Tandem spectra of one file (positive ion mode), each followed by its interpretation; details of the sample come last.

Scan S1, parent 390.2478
69.0704 ... 20 (C5H9+)
81.0703 ... 20 (C6H9+)
85.0287 ... 22 (C4H5O2+)
95.0857 ... 41 (C7H11+)
107.0855 ... 24 (C8H11+)
109.1012 ... 100 (C8H13+)
119.0854 ... 35 (C9H11+)
121.1012 ... 22 (C9H13+)
133.1009 ... 43 (C10H13+)
135.1164 ... 71 (C10H15+)
137.0958 ... 21 (C9H13O+)
175.1476 ... 49 (C13H19+)
193.1581 ... 52 (C13H21O+)
211.1686 ... 59 (C13H23O2+)
Assignment: Ion C19H36NO7+, likely [M+NH4]+ of C19H32O7; structure open. Collision energy 27.5.

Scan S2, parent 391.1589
69.0340 ... 5 (C4H5O+)
71.0496 ... 6 (C4H7O+)
81.0338 ... 5 (C5H5O+)
85.0288 ... 9 (C4H5O2+)
87.0080 ... 5 (C3H3O3+)
107.0856 ... 7 (C8H11+)
109.0285 ... 4 (C6H5O2+)
123.0437 ... 5 (C7H7O2+)
125.0958 ... 8 (C8H13O+)
137.0593 ... 13 (C8H9O2+)
143.1062 ... 9 (C8H15O2+)
149.0229 ... 19 (C8H5O3+)
167.0697 ... 100 (C9H11O3+)
Assignment: Ion C17H27O10+, likely [M+H]+ of C17H26O10; structure open. Collision energy 27.5.
Chance of each structure for C17H26O10 [M+H]+: Todatriol glucoside, COc1cc(CC(O)COC2OC(CO)C(O)C(O)C2O)cc(O)c1OC: 13%; something else: 87%

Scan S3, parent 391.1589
69.0340 ... 5 (C4H5O+)
71.0496 ... 6 (C4H7O+)
81.0338 ... 5 (C5H5O+)
85.0288 ... 9 (C4H5O2+)
87.0080 ... 5 (C3H3O3+)
107.0856 ... 7 (C8H11+)
109.0285 ... 4 (C6H5O2+)
123.0437 ... 5 (C7H7O2+)
125.0958 ... 8 (C8H13O+)
137.0593 ... 13 (C8H9O2+)
143.1062 ... 9 (C8H15O2+)
149.0229 ... 19 (C8H5O3+)
167.0697 ... 100 (C9H11O3+)
Assignment: Ion C17H27O10+, likely [M+H]+ of C17H26O10; structure open. Collision energy 27.5.
Chance of each structure for C17H26O10 [M+H]+: Todatriol glucoside, COc1cc(CC(O)COC2OC(CO)C(O)C(O)C2O)cc(O)c1OC: 13%; something else: 87%

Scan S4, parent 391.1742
91.0544 ... 8 (C7H7+)
105.0700 ... 4 (C8H9+)
107.0492 ... 7 (C7H7O+)
129.0695 ... 7 (C10H9+)
131.0487 ... 5 (C9H7O+)
146.0722 ... 5
148.0515 ... 5
149.0229 ... 12 (C8H5O3+)
161.0592 ... 100 (C10H9O2+)
161.0954 ... 24 (C11H13O+)
167.0697 ... 15 (C9H11O3+)
181.0854 ... 6 (C10H13O3+)
189.0903 ... 36 (C12H13O2+)
207.1009 ... 26 (C12H15O3+)
Assignment: Ion C21H27O7+, likely [M+H]+ of C21H26O7; structure open. Collision energy 27.5.

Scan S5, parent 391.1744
123.0437 ... 5 (C7H7O2+)
137.0594 ... 12 (C8H9O2+)
143.1065 ... 4 (C8H15O2+)
149.0230 ... 17 (C8H5O3+)
167.0698 ... 100 (C9H11O3+)
Assignment: Ion formula C21H27O7+; adduct and structure open. Collision energy 27.5.

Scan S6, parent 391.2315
57.0706 ... 13 (C4H9+)
69.0705 ... 9 (C5H9+)
71.0860 ... 10 (C5H11+)
81.0703 ... 16 (C6H9+)
93.0701 ... 9 (C7H9+)
95.0857 ... 22 (C7H11+)
105.0699 ... 15 (C8H9+)
107.0856 ... 11 (C8H11+)
109.1012 ... 9 (C8H13+)
119.0854 ... 32 (C9H11+)
133.1008 ... 21 (C10H13+)
149.0229 ... 100 (C8H5O3+)
175.1476 ... 34 (C13H19+)
193.1581 ... 15 (C13H21O+)
Assignment: Ion C19H35O8+, likely [M+H]+ of C19H34O8; structure open. Collision energy 27.5.

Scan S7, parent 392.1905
85.0287 ... 11 (C4H5O2+)
103.0543 ... 5 (C8H7+)
107.0492 ... 48
135.0800 ... 15 (C9H11O+)
163.0748 ... 33 (C10H11O2+)
167.0697 ... 100 (C9H11O3+)
195.1009 ... 34 (C11H15O3+)
213.1114 ... 58 (C11H17O4+)
Assignment: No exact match. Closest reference: Dihydroconiferin, COc1cc(CCCO)ccc1OC1OC(CO)C(O)C(O)C1O ([M+NH4]+ 362.1809), shifted by +30.0106 (+CH2O). Likely C17H26O9, observed as [M+NH4]+. The formula is firmer than the structure. Collision energy 27.5.

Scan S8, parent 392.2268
67.0548 ... 41 (C5H7+)
71.0496 ... 31 (C4H7O+)
79.0546 ... 29 (C6H7+)
81.0702 ... 79 (C6H9+)
93.0701 ... 74 (C7H9+)
95.0857 ... 53 (C7H11+)
107.0856 ... 28 (C8H11+)
135.1165 ... 73 (C10H15+)
149.0230 ... 32 (C8H5O3+)
149.1320 ... 25 (C11H17+)
159.1164 ... 45 (C12H15+)
177.1268 ... 49 (C12H17O+)
195.1373 ... 32 (C12H19O2+)
213.1478 ... 100 (C12H21O3+)
Assignment: Ion formula C18H34NO8+; adduct and structure open. Collision energy 27.5.

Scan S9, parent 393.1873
69.0339 ... 4 (C4H5O+)
81.0702 ... 2 (C6H9+)
119.0856 ... 1 (C9H11+)
147.1165 ... 2 (C11H15+)
149.0230 ... 4 (C8H5O3+)
167.0701 ... 4 (C9H11O3+)
203.0520 ... 33 (C6H12NaO6+)
213.1245 ... 4 (C13H18NaO+)
393.1869 ... 100 (precursor)
Assignment: Ion C19H30NaO7+, likely [M+Na]+ of C19H30O7; structure open. Collision energy 27.5.

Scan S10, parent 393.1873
69.0339 ... 4 (C4H5O+)
81.0702 ... 2 (C6H9+)
119.0856 ... 1 (C9H11+)
147.1165 ... 2 (C11H15+)
149.0230 ... 4 (C8H5O3+)
167.0701 ... 4 (C9H11O3+)
203.0520 ... 33 (C6H12NaO6+)
213.1245 ... 4 (C13H18NaO+)
393.1869 ... 100 (precursor)
Assignment: Ion C19H30NaO7+, likely [M+Na]+ of C19H30O7; structure open. Collision energy 27.5.

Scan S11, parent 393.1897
123.0439 ... 5 (C7H7O2+)
167.0698 ... 100 (C9H11O3+)
Assignment: Ion C21H29O7+, likely [M+H]+ of C21H28O7; structure open. Collision energy 27.5.
Chance of each structure for C21H28O7 [M+H]+: COc1cc(CCCO)ccc1OC(CO)Cc1cc(OC)c(O)c(OC)c1 (in silico): 15%; something else: 85%

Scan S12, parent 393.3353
53.0393 ... 9 (C4H5+)
55.0185 ... 14 (C3H3O+)
57.0705 ... 23 (C4H9+)
71.0861 ... 14 (C5H11+)
81.0340 ... 16 (C5H5O+)
85.1016 ... 4 (C6H13+)
109.0286 ... 22 (C6H5O2+)
115.0389 ... 5 (C5H7O3+)
127.0387 ... 100 (C6H7O3+)
393.3353 ... 26 (precursor)
Assignment: Ion formula C25H45O3+; adduct and structure open. Collision energy 27.5.

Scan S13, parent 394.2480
103.0543 ... 12 (C8H7+)
105.0335 ... 51 (C7H5O+)
131.0488 ... 100 (C9H7O+)
162.0908 ... 33 (C10H12NO+)
176.1062 ... 5 (C11H14NO+)
188.1064 ... 53 (C12H14NO+)
202.1223 ... 4 (C13H16NO+)
394.2474 ... 46 (precursor)
Assignment: Ion C24H32N3O2+, likely [M+H]+ of C24H31N3O2; structure open. Collision energy 27.5.
Chance of each structure for C24H31N3O2 [M+H]+: CNCCCN(CCCCNC(=O)c1ccccc1)C(=O)C=Cc1ccccc1 (in silico): 18%; O=C(C=Cc1ccccc1)NCCCCNCCCCNC(=O)c1ccccc1 (in silico): 4%; something else: 78%

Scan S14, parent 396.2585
55.0549 ... 13 (C4H7+)
57.0705 ... 11 (C4H9+)
69.0704 ... 100 (C5H9+)
71.0496 ... 5 (C4H7O+)
71.0860 ... 7 (C5H11+)
73.0651 ... 7 (C4H9O+)
83.0859 ... 7 (C6H11+)
85.0288 ... 8 (C4H5O2+)
89.0598 ... 11 (C4H9O2+)
111.1168 ... 75 (C8H15+)
129.1270 ... 21 (C8H17O+)
199.1688 ... 14 (C12H23O2+)
217.1794 ... 9 (C12H25O3+)
Assignment: Ion C18H38NO8+, likely [M+NH4]+ of C18H34O8; structure open. Collision energy 27.5.

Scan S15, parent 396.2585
55.0550 ... 10 (C4H7+)
69.0704 ... 100 (C5H9+)
71.0497 ... 5 (C4H7O+)
83.0860 ... 5 (C6H11+)
85.0286 ... 5 (C4H5O2+)
111.1169 ... 85 (C8H15+)
199.1684 ... 19 (C12H23O2+)
217.1792 ... 10 (C12H25O3+)
Assignment: Ion C18H38NO8+, likely [M+NH4]+ of C18H34O8; structure open. Collision energy 27.5.

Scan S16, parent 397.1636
91.0545 ... 17 (C7H7+)
105.0700 ... 14 (C8H9+)
137.0594 ... 100 (C8H9O2+)
161.0589 ... 17 (C10H9O2+)
167.0697 ... 34 (C9H11O3+)
198.0676 ... 22 (C13H10O2+•)
213.0906 ... 26 (C14H13O2+)
225.0896 ... 13
243.1015 ... 14 (C15H15O3+)
273.1120 ... 40 (C16H17O4+)
293.1356 ... 29
307.0963 ... 16 (C19H15O4+)
353.1582 ... 16
354.1454 ... 16 (C21H22O5+•)
Assignment: Ion formula C23H25O6+; adduct and structure open. Collision energy 27.5.

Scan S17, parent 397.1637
91.0544 ... 15 (C7H7+)
137.0594 ... 100 (C8H9O2+)
161.0589 ... 18 (C10H9O2+)
197.0961 ... 12 (C14H13O+)
198.0673 ... 23 (C13H10O2+•)
199.0750 ... 13 (C13H11O2+)
213.0902 ... 23 (C14H13O2+)
225.0899 ... 16 (C15H13O2+)
243.1002 ... 18
273.1121 ... 38 (C16H17O4+)
307.0961 ... 14 (C19H15O4+)
351.1217 ... 14 (C21H19O5+)
354.1439 ... 19
397.1630 ... 88 (precursor)
Assignment: Ion formula C23H25O6+; adduct and structure open. Collision energy 27.5.

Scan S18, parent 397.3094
81.0703 ... 68 (C6H9+)
93.0700 ... 66 (C7H9+)
95.0856 ... 100 (C7H11+)
105.0700 ... 57 (C8H9+)
107.0856 ... 100 (C8H11+)
109.1013 ... 40 (C8H13+)
119.0854 ... 98 (C9H11+)
121.1009 ... 59 (C9H13+)
147.1164 ... 41 (C11H15+)
149.1322 ... 75 (C11H17+)
161.1320 ... 55 (C12H17+)
163.1477 ... 70 (C12H19+)
201.1633 ... 42 (C15H21+)
397.3084 ... 41 (precursor)
Assignment: Ion formula C27H41O2+; adduct and structure open. Likely class: Steroids and steroid derivatives. Collision energy 27.5.

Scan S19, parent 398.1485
85.0287 ... 4 (C4H5O2+)
134.0457 ... 9 (C5H4N5+)
165.0220 ... 5
182.0489 ... 100
231.0687 ... 7
248.0957 ... 9
266.1059 ... 44
398.1473 ... 19 (precursor)
Assignment: Ion C16H24N5O5S+, likely [M+H]+ of C16H23N5O5S; structure open. Likely class: Purine nucleosides. Collision energy 27.5.
Chance of each structure for C16H23N5O5S [M+H]+: 2-Methylthioribosyl-trans-zeatin, CSc1nc(NCC=C(C)CO)c2ncn(C3OC(CO)C(O)C3O)c2n1: 48%; CSc1nc(NC(O)C=C(C)C)c2ncn(C3OC(CO)C(O)C3O)c2n1: 4%; something else: 48%

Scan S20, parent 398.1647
71.0497 ... 100 (C4H7O+)
85.0287 ... 18 (C4H5O2+)
95.0491 ... 9 (C6H7O+)
109.0651 ... 9 (C7H9O+)
109.1011 ... 11 (C8H13+)
117.0547 ... 8 (C5H9O3+)
119.0853 ... 11 (C9H11+)
137.0957 ... 10 (C9H13O+)
165.0904 ... 11 (C10H13O2+)
183.1014 ... 10 (C10H15O3+)
187.0961 ... 57 (C9H15O4+)
201.1110 ... 11 (C10H17O4+)
237.0271 ... 8
363.1266 ... 10
Assignment: Ion C15H28NO11+, likely [M+NH4]+ of C15H24O11; structure open. Collision energy 27.5.

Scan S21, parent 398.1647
69.0339 ... 8 (C4H5O+)
71.0496 ... 100 (C4H7O+)
85.0288 ... 15 (C4H5O2+)
95.0495 ... 9 (C6H7O+)
97.0285 ... 8 (C5H5O2+)
109.1011 ... 11 (C8H13+)
117.0542 ... 10 (C5H9O3+)
119.0854 ... 10 (C9H11+)
137.0957 ... 9 (C9H13O+)
165.0905 ... 9 (C10H13O2+)
183.1006 ... 11 (C10H15O3+)
187.0959 ... 58 (C9H15O4+)
201.1121 ... 8 (C10H17O4+)
363.1273 ... 13 (C15H23O10+)
Assignment: Ion C15H28NO11+, likely [M+NH4]+ of C15H24O11; structure open. Collision energy 27.5.

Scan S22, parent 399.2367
81.0702 ... 91 (C6H9+)
85.0288 ... 71 (C4H5O2+)
91.0544 ... 38 (C7H7+)
93.0701 ... 100 (C7H9+)
95.0857 ... 70 (C7H11+)
97.0650 ... 48 (C6H9O+)
105.0699 ... 96 (C8H9+)
107.0856 ... 45 (C8H11+)
109.1012 ... 41 (C8H13+)
119.0854 ... 68 (C9H11+)
123.0803 ... 48 (C8H11O+)
133.1009 ... 66 (C10H13+)
159.1163 ... 41 (C12H15+)
219.1736 ... 90 (C15H23O+)
Assignment: Ion C21H35O7+, likely [M+H]+ of C21H34O7; structure open. Collision energy 27.5.

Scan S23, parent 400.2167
57.0342 ... 33 (C3H5O+)
61.0291 ... 16 (C2H5O2+)
69.0341 ... 39 (C4H5O+)
73.0289 ... 69 (C3H5O2+)
85.0288 ... 100 (C4H5O2+)
97.0285 ... 47 (C5H5O2+)
115.0390 ... 20 (C5H7O3+)
121.0283 ... 22 (C7H5O2+)
127.0388 ... 21 (C6H7O3+)
145.0492 ... 32 (C6H9O4+)
149.0229 ... 19 (C8H5O3+)
163.0593 ... 16 (C6H11O5+)
177.0177 ... 71 (C9H5O4+)
209.0439 ... 22 (C10H9O5+)
Assignment: Ion C16H34NO10+, likely [M+NH4]+ of C16H30O10; structure open. Collision energy 27.5.
Chance of each structure for C16H30O10 [M+NH4]+: CC(C)CCOC1OC(COC2OCC(O)C(O)C2O)C(O)C(O)C1O: 10%; CCCCCOC1OC(COC2OCC(O)C(O)C2O)C(O)C(O)C1O (in silico): 8%; something else: 82%

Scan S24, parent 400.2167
57.0342 ... 31 (C3H5O+)
61.0290 ... 10 (C2H5O2+)
69.0341 ... 52 (C4H5O+)
73.0289 ... 35 (C3H5O2+)
81.0340 ... 8 (C5H5O+)
85.0288 ... 100 (C4H5O2+)
87.0444 ... 20 (C4H7O2+)
97.0285 ... 54 (C5H5O2+)
115.0389 ... 28 (C5H7O3+)
127.0388 ... 23 (C6H7O3+)
133.0492 ... 20 (C5H9O4+)
145.0491 ... 25 (C6H9O4+)
163.0595 ... 16 (C6H11O5+)
177.0176 ... 18 (C9H5O4+)
Assignment: Ion C16H34NO10+, likely [M+NH4]+ of C16H30O10; structure open. Collision energy 27.5.
Chance of each structure for C16H30O10 [M+NH4]+: CC(C)CCOC1OC(COC2OCC(O)C(O)C2O)C(O)C(O)C1O: 10%; CCCCCOC1OC(COC2OCC(O)C(O)C2O)C(O)C(O)C1O (in silico): 8%; something else: 82%

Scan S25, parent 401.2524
55.0549 ... 32 (C4H7+)
71.0497 ... 29 (C4H7O+)
79.0547 ... 26 (C6H7+)
81.0702 ... 100 (C6H9+)
93.0701 ... 59 (C7H9+)
95.0857 ... 48 (C7H11+)
105.0699 ... 33 (C8H9+)
107.0856 ... 88 (C8H11+)
109.1012 ... 43 (C8H13+)
119.0854 ... 43 (C9H11+)
121.1011 ... 27 (C9H13+)
123.1166 ... 30 (C9H15+)
133.1008 ... 33 (C10H13+)
135.1164 ... 75 (C10H15+)
Assignment: Ion C21H37O7+, likely [M+H]+ of C21H36O7; structure open. Collision energy 27.5.

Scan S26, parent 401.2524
71.0496 ... 19 (C4H7O+)
81.0703 ... 100 (C6H9+)
93.0700 ... 43 (C7H9+)
95.0857 ... 22 (C7H11+)
105.0700 ... 53 (C8H9+)
107.0855 ... 45 (C8H11+)
109.1011 ... 29 (C8H13+)
119.0854 ... 88 (C9H11+)
127.1112 ... 20 (C8H15O+)
133.1008 ... 18 (C10H13+)
135.1165 ... 62 (C10H15+)
147.1162 ... 18 (C11H15+)
203.1786 ... 37 (C15H23+)
221.1893 ... 48 (C15H25O+)
Assignment: Ion C21H37O7+, likely [M+H]+ of C21H36O7; structure open. Collision energy 27.5.

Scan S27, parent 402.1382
131.0487 ... 29 (C9H7O+)
163.0385 ... 20 (C9H7O3+)
169.0643 ... 19 (C12H9O+)
187.0385 ... 18 (C11H7O3+)
189.0540 ... 17 (C11H9O3+)
191.0696 ... 38 (C11H11O3+)
204.0413 ... 23 (C11H8O4+•)
215.0699 ... 23 (C13H11O3+)
219.0646 ... 24 (C12H11O4+)
260.0669 ... 32 (C14H12O5+•)
275.0902 ... 100 (C15H15O5+)
277.0705 ... 20 (C14H13O6+)
319.0809 ... 22 (C16H15O7+)
337.0905 ... 50 (C16H17O8+)
Assignment: Ion formula C17H24NO10+; adduct and structure open. Collision energy 27.5.

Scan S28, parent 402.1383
131.0487 ... 32 (C9H7O+)
161.0592 ... 17 (C10H9O2+)
163.0383 ... 17 (C9H7O3+)
169.0644 ... 18 (C12H9O+)
187.0384 ... 17 (C11H7O3+)
191.0695 ... 40 (C11H11O3+)
204.0411 ... 23 (C11H8O4+•)
215.0697 ... 18 (C13H11O3+)
219.0647 ... 26 (C12H11O4+)
260.0665 ... 34
275.0902 ... 100 (C15H15O5+)
277.0688 ... 18
319.0806 ... 27 (C16H15O7+)
337.0905 ... 44 (C16H17O8+)
Assignment: Ion C17H24NO10+, likely [M+NH4]+ of C17H20O10; structure open. Collision energy 27.5.

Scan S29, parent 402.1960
57.0342 ... 35 (C3H5O+)
59.0498 ... 15 (C3H7O+)
69.0340 ... 73 (C4H5O+)
73.0289 ... 28 (C3H5O2+)
73.0653 ... 100 (C4H9O+)
85.0287 ... 81 (C4H5O2+)
87.0444 ... 43 (C4H7O2+)
91.0756 ... 17 (C4H11O2+)
97.0286 ... 65 (C5H5O2+)
115.0389 ... 60 (C5H7O3+)
127.0389 ... 10 (C6H7O3+)
133.0492 ... 42 (C5H9O4+)
145.0493 ... 8 (C6H9O4+)
253.1269 ... 7
Assignment: Ion C15H32NO11+, likely [M+NH4]+ of C15H28O11; structure open. Collision energy 27.5.

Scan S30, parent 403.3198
67.0546 ... 40 (C5H7+)
81.0702 ... 60 (C6H9+)
93.0701 ... 64 (C7H9+)
95.0857 ... 100 (C7H11+)
105.0700 ... 68 (C8H9+)
107.0854 ... 91 (C8H11+)
109.1012 ... 44 (C8H13+)
119.0851 ... 71 (C9H11+)
121.1010 ... 60 (C9H13+)
133.1012 ... 71 (C10H13+)
135.1164 ... 35 (C10H15+)
145.1006 ... 33 (C11H13+)
161.1317 ... 33 (C12H17+)
367.2982 ... 49 (C26H39O+)
Assignment: Ion formula C26H43O3+; adduct and structure open. Collision energy 27.5.

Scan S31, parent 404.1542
117.0334 ... 16 (C8H5O+)
145.0281 ... 61 (C9H5O2+)
149.0593 ... 7 (C9H9O2+)
177.0541 ... 100 (C10H9O3+)
Assignment: Ion C17H26NO10+, likely [M+NH4]+ of C17H22O10; structure open. Likely class: Cinnamic acids and derivatives. Collision energy 27.5.
Chance of each structure for C17H22O10 [M+NH4]+: COc1cc(C=CC(=O)OCC(O)C(O)C(O)C(O)C(=O)CO)ccc1O (in silico): 11%; something else: 89%

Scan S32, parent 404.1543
69.0341 ... 7 (C4H5O+)
82.0655 ... 9
85.0287 ... 26 (C4H5O2+)
86.0967 ... 8
91.0544 ... 19 (C7H7+)
97.0286 ... 6 (C5H5O2+)
119.0490 ... 41 (C8H7O+)
147.0436 ... 31 (C9H7O2+)
175.0384 ... 54 (C10H7O3+)
192.0412 ... 19 (C10H8O4+•)
207.0646 ... 100 (C11H11O4+)
225.0751 ... 32 (C11H13O5+)
Assignment: Ion formula C17H26NO10+; adduct and structure open. Likely class: Organooxygen compounds. Collision energy 27.5.

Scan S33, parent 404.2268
85.0287 ... 5 (C4H5O2+)
121.1010 ... 6 (C9H13+)
123.0802 ... 100 (C8H11O+)
181.1216 ... 4 (C11H17O2+)
225.1478 ... 11 (C13H21O3+)
Assignment: Ion C19H34NO8+, likely [M+NH4]+ of C19H30O8; structure open. Collision energy 27.5.
Chance of each structure for C19H30O8 [M+NH4]+: CC1=CC(=O)CC(C)(C)C1C1OC1C(C)OC1OC(CO)C(O)C(O)C1O (in silico): 7%; CC(=O)CCC1=C(C)C(=O)C(OC2OC(CO)C(O)C(O)C2O)CC1(C)C: 6%; something else: 87%

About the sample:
Organism listed for the study: Nerium oleander
Mass spectrometer: Q Exactive
Dataset: Reference metabolome of Nerium oleander, several tissues, redundant spectra removed
